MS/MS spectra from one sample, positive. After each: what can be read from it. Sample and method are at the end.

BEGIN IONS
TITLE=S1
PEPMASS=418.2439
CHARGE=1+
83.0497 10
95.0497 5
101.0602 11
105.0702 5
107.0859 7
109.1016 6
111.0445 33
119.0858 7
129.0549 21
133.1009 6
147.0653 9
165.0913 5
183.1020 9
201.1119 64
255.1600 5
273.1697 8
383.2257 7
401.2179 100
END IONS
The ion is C20H36NO8+. Observed at 9.7 min.
Assigned peaks: m/z 401.2179 C20H33O8+ loss of NH3; m/z 273.1697 C14H25O5+ loss of C6H11NO3; m/z 255.1600 C14H23O4+ loss of C6H13NO4; m/z 201.1119 C10H17O4+; m/z 183.1020 C10H15O3+; m/z 165.0913 C10H13O2+; m/z 147.0653 C6H11O4+; m/z 133.1009 C10H13+; m/z 129.0549 C6H9O3+; m/z 119.0858 C9H11+; m/z 111.0445 C6H7O2+; m/z 109.1016 C8H13+; m/z 107.0859 C8H11+; m/z 105.0702 C8H9+; m/z 101.0602 C5H9O2+; m/z 95.0497 C6H7O+; m/z 83.0497 C5H7O+

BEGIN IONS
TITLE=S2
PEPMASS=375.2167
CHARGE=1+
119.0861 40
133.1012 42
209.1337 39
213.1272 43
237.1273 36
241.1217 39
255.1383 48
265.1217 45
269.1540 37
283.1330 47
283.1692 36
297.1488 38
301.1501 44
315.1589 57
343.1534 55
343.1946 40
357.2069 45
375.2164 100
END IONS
The ion is C22H31O5+. Observed at 9.7 min.
Assigned peaks: m/z 375.2164 C22H31O5+ precursor; m/z 357.2069 C22H29O4+ loss of H2O; m/z 315.1589 C19H23O4+ loss of C3H8O; m/z 297.1488 C19H21O3+ loss of C3H10O2; m/z 283.1692 C19H23O2+ loss of C3H8O3; m/z 269.1540 C18H21O2+ loss of C4H10O3; m/z 255.1383 C17H19O2+ loss of C5H12O3; m/z 213.1272 C15H17O+ loss of C7H14O4; m/z 209.1337 C16H17+ loss of C6H14O5; m/z 133.1012 C10H13+; m/z 119.0861 C9H11+

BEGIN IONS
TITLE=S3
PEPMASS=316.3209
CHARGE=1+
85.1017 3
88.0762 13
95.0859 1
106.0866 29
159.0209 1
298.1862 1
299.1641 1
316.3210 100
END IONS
The ion is C19H42NO2+. Observed at 9.7 min.
Assigned peaks: m/z 316.3210 C19H42NO2+ precursor; m/z 85.1017 C6H13+

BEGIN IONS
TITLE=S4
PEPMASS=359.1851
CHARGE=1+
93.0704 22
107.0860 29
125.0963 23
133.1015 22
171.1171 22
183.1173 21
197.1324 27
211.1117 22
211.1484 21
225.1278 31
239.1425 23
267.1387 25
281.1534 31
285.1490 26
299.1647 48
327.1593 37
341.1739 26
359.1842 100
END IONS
The ion is C21H27O5+. Observed at 9.7 min.
Assigned peaks: m/z 359.1842 C21H27O5+ precursor; m/z 327.1593 C20H23O4+ loss of CH4O; m/z 299.1647 C19H23O3+ loss of C2H4O2; m/z 285.1490 C18H21O3+ loss of C3H6O2; m/z 281.1534 C19H21O2+ loss of C2H6O3; m/z 267.1387 C18H19O2+ loss of C3H8O3; m/z 225.1278 C16H17O+ loss of C5H10O4; m/z 211.1484 C16H19+ loss of C5H8O5; m/z 211.1117 C15H15O+ loss of C6H12O4; m/z 197.1324 C15H17+ loss of C6H10O5; m/z 183.1173 C14H15+ loss of C7H12O5; m/z 171.1171 C13H15+ loss of C8H12O5; m/z 133.1015 C10H13+; m/z 125.0963 C8H13O+; m/z 107.0860 C8H11+; m/z 93.0704 C7H9+

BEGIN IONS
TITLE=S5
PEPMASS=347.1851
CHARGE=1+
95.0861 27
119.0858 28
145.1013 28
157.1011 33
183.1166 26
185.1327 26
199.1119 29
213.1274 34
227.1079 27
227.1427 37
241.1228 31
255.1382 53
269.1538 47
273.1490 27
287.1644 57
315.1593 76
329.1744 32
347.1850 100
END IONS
The ion is C20H27O5+. Observed at 9.7 min.
Assigned peaks: m/z 347.1850 C20H27O5+ precursor; m/z 329.1744 C20H25O4+ loss of H2O; m/z 315.1593 C19H23O4+ loss of CH4O; m/z 287.1644 C18H23O3+ loss of C2H4O2; m/z 273.1490 C17H21O3+ loss of C3H6O2; m/z 269.1538 C18H21O2+ loss of C2H6O3; m/z 255.1382 C17H19O2+ loss of C3H8O3; m/z 241.1228 C16H17O2+ loss of C4H10O3; m/z 227.1427 C16H19O+ loss of C4H8O4; m/z 227.1079 C15H15O2+ loss of C5H12O3; m/z 213.1274 C15H17O+ loss of C5H10O4; m/z 199.1119 C14H15O+ loss of C6H12O4; m/z 185.1327 C14H17+ loss of C6H10O5; m/z 183.1166 C14H15+ loss of C6H12O5; m/z 157.1011 C12H13+ loss of C8H14O5; m/z 145.1013 C11H13+; m/z 119.0858 C9H11+; m/z 95.0861 C7H11+

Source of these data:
Source given for the study: environmental samples
Mass spectrometer: Q Exactive
Extract: solid-phase extraction, PPL cartridge
Setting: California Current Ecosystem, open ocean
Material: seawater dissolved organic matter
Data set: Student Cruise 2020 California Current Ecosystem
